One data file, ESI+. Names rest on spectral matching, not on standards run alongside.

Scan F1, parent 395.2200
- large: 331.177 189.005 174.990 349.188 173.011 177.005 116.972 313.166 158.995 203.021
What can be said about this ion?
Not annotated. Eluted at 8.1 min.

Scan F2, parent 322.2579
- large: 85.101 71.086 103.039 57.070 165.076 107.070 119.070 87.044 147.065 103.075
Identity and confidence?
C16H36NO5+; most likely C16H32O5 as [M+NH4]+. No structure assigned. Eluted at 5.9 min.
Chance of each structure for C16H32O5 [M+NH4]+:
2-[2-(2-decoxyethoxy)ethoxy]acetic acid, CCCCCCCCCCOCCOCCOCC(=O)O (in silico): 13%
not listed: 87%

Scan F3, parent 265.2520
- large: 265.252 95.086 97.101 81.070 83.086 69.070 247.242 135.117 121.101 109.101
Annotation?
[M+H-H2O]+ of FA 18:1, C18H34O2; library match, given at the level the spectrum supports. Double-bond position and branching are not determined. Class: fatty acid. Eluted at 6.8 min.

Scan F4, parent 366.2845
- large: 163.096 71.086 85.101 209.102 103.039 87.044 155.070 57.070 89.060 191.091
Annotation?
C18H40NO6+; most likely C18H36O6 as [M+NH4]+. No structure assigned. Class: Carboxylic acids and derivatives. Eluted at 5.9 min.
Chance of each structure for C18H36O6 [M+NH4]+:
2-[2-[2-(2-decoxyethoxy)ethoxy]ethoxy]acetic acid, CCCCCCCCCCOCCOCCOCCOCC(=O)O: 44%
not listed: 56%

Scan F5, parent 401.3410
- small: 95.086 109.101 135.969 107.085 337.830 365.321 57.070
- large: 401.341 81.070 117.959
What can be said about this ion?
Ion formula C27H45O2+; adduct and structure open. Eluted at 8.6 min.
Chance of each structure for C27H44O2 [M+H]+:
CC(C)CCCC(C)C1CCC2C3C(C=O)=C4CC(O)CCC4(C)C3CCC12C: 20%
CC(C)CCCC(C)C1CCC2C3C=CC45OC4C(O)CCC5(C)C3CCC12C: 12%
CC(C)CCCC(C)C1CCC2C3CCC4CC(=O)OC=CC4(C)C3CCC12C: 8%
CC(C)CCCC(C)C1CCC2C3CCC4CC(=O)CCC4(C)C3C(=O)CC12C: 7%
CC(C)CCCC(C)C1CCC2C3CCC4C(=O)C(=O)CCC4(C)C3CCC12C: 5%
not listed: 48%

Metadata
Sample origin: Homo sapiens
Instrument: Q Exactive
Preparation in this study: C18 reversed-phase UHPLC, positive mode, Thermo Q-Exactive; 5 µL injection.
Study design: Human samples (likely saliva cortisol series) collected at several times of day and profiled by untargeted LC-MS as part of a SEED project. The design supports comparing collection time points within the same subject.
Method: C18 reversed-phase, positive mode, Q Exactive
Time: 19:00
Data set: SEED - - part 1 Jan 2018
